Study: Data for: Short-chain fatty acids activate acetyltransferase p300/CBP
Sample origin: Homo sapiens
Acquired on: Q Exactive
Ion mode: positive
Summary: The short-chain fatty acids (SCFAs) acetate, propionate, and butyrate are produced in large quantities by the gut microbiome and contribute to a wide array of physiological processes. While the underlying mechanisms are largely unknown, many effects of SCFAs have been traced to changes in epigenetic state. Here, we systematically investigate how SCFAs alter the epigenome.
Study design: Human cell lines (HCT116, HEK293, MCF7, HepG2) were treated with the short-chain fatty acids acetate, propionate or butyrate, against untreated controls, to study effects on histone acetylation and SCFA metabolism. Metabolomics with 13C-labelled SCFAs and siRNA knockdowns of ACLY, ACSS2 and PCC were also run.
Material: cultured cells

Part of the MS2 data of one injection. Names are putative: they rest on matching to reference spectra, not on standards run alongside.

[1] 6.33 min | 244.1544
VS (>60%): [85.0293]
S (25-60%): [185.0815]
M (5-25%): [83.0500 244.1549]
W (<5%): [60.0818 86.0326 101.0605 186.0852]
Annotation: Lipid CAR 5:1 (C12H22NO4, [M]+), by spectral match. Class: acylcarnitine.

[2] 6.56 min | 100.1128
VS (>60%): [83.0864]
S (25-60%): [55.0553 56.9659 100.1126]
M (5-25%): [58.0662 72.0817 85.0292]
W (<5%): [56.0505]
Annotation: Composition C6H14N+; not identified further. Class: Organonitrogen compounds.

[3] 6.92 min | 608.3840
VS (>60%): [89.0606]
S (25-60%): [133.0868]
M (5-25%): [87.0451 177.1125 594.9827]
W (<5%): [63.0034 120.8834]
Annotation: HO-PEG13-OH, OCCOCCOCCOCCOCCOCCOCCOCCOCCOCCOCCOCCOCCO; C26H54O14, [M+NH4]+. No standard was run. Class: Organooxygen compounds.
Ranked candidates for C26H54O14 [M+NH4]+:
  HO-PEG13-OH, OCCOCCOCCOCCOCCOCCOCCOCCOCCOCCOCCOCCOCCO: 0.96
  not listed: 0.04

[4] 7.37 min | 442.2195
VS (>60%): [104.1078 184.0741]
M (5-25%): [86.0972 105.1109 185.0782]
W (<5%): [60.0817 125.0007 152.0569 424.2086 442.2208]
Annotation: C18H37NO9P+; most likely C18H36NO9P as [M+H]+. No structure assigned. Class: Glycerophospholipids.

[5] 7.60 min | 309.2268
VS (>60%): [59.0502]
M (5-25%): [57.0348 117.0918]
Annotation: C15H33O6+; most likely C15H32O6 as [M+H]+. No structure assigned. Class: Organooxygen compounds.
Ranked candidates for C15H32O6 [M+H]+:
  PPG (5), CC(O)COC(C)COC(C)COC(C)COC(C)CO: 0.28
  CC(O)COCC(C)OC(C)COCC(C)OC(C)CO: 0.08
  CC(O)COC(C)COCC(C)OCC(C)OCC(C)O: 0.04
  OCCCOCCCOCCCOCCCOCCCO: 0.03
  not listed: 0.57

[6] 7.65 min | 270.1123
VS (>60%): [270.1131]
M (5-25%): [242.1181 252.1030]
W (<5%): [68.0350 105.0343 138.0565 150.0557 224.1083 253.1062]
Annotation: Main product ions: 252.1030 C16H14NO2+, 242.1181 C15H16NO2+, 224.1083 C15H14NO+, 150.0557 C8H8NO2+. C16H16NO3+; most likely C16H15NO3 as [M+H]+. No structure assigned.

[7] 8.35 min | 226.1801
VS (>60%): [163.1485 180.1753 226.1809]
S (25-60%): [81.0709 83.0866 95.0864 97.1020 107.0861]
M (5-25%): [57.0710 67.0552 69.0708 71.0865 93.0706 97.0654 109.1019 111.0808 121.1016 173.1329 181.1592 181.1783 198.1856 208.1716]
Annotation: Composition C13H24NO2+; not identified further.
Ranked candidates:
  13-amino-13-oxotridecanoic acid, NC(=O)CCCCCCCCCCCC(=O)O as [M+H-H2O]+ (in silico): 0.09
  azacyclotetradecane-2,14-dione, O=C1CCCCCCCCCCCC(=O)N1 as [M+H]+: 0.03
  12-(methylamino)-12-oxododecanoic acid, CNC(=O)CCCCCCCCCCC(=O)O as [M+H-H2O]+: 0.03
  not listed: 0.85

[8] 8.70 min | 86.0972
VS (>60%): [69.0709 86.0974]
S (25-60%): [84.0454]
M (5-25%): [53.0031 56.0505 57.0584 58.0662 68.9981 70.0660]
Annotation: Composition C5H12N+; not identified further. Possibly formed in the source.
